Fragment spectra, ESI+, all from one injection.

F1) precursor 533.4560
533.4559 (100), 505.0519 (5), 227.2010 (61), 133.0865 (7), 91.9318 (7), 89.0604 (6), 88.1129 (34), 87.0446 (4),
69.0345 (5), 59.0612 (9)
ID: Ion C32H62NaO4+, likely [M+Na]+ of C32H62O4; structure open. Class: Fatty Acyls. This ion alone may not settle the call. Retention 165 s.
Peak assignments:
533.4559 precursor
227.2010 C14H27O2+
87.0446 C4H7O2+
69.0345 C4H5O+

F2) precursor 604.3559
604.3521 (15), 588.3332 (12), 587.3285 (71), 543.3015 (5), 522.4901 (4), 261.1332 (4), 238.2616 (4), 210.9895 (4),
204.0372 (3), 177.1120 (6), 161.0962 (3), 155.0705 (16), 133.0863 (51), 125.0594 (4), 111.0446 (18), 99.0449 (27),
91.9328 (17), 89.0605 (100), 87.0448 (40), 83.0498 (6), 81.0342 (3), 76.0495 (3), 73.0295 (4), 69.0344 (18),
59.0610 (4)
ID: Ion C26H54NO14+, likely [M+NH4]+ of C26H50O14; structure open. Retention 99 s.
Peak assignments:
604.3521 precursor
587.3285 C26H51O14+ loss of NH3
543.3015 C24H47O13+ loss of C2H7NO
177.1120 C8H17O4+
155.0705 C8H11O3+
133.0863 C6H13O3+
111.0446 C6H7O2+
99.0449 C5H7O2+
89.0605 C4H9O2+
87.0448 C4H7O2+
83.0498 C5H7O+
73.0295 C3H5O2+
69.0344 C4H5O+

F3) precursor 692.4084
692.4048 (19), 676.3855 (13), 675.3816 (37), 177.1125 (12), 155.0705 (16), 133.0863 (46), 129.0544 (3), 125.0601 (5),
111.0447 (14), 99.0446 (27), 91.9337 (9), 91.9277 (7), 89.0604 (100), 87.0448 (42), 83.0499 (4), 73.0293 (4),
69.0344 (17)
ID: Ion C30H62NO16+, likely [M+NH4]+ of C30H58O16; structure open. Retention 98 s.
Peak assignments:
692.4048 precursor
675.3816 C30H59O16+ loss of NH3
177.1125 C8H17O4+
155.0705 C8H11O3+
133.0863 C6H13O3+
125.0601 C7H9O2+
111.0447 C6H7O2+
99.0446 C5H7O2+
89.0604 C4H9O2+
87.0448 C4H7O2+
83.0499 C5H7O+
73.0293 C3H5O2+
69.0344 C4H5O+

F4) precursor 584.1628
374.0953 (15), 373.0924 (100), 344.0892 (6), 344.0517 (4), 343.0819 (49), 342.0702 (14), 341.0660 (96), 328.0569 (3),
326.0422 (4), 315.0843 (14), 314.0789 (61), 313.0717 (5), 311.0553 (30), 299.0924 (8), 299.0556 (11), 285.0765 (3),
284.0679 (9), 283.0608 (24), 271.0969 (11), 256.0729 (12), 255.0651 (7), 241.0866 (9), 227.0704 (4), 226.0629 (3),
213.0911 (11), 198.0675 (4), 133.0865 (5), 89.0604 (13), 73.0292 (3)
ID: Ion C25H30NO15+, likely [M+NH4]+ of C25H26O15; structure open. Retention 96 s.
Peak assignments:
373.0924 C19H17O8+
343.0819 C18H15O7+
341.0660 C18H13O7+
314.0789 C17H14O6+•
313.0717 C17H13O6+
311.0553 C17H11O6+
299.0924 C17H15O5+
299.0556 C16H11O6+
283.0608 C16H11O5+
271.0969 C16H15O4+
256.0729 C15H12O4+•
255.0651 C15H11O4+
241.0866 C15H13O3+
227.0704 C14H11O3+
213.0911 C14H13O2+
133.0865 C6H13O3+
89.0604 C4H9O2+
Ranked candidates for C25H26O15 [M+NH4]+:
COC(=O)c1cc(OC)c2c(c1-c1c(COC3OC(C(=O)O)C(O)C(O)C3O)cc(OC)c3c1OCO3)OCO2 (in silico) 16%
none of these 84%

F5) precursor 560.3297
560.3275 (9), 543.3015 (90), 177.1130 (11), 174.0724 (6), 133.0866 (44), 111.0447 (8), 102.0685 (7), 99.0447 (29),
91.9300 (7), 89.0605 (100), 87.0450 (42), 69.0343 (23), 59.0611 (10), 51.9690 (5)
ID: Ion C24H50NO13+, likely [M+NH4]+ of C24H46O13; structure open. Retention 100 s.
Peak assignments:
560.3275 precursor
543.3015 C24H47O13+ loss of NH3
177.1130 C8H17O4+
133.0866 C6H13O3+
111.0447 C6H7O2+
99.0447 C5H7O2+
89.0605 C4H9O2+
87.0450 C4H7O2+
69.0343 C4H5O+

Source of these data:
Source: Homo sapiens
Mass spectrometer: Q-Exactive
Preparation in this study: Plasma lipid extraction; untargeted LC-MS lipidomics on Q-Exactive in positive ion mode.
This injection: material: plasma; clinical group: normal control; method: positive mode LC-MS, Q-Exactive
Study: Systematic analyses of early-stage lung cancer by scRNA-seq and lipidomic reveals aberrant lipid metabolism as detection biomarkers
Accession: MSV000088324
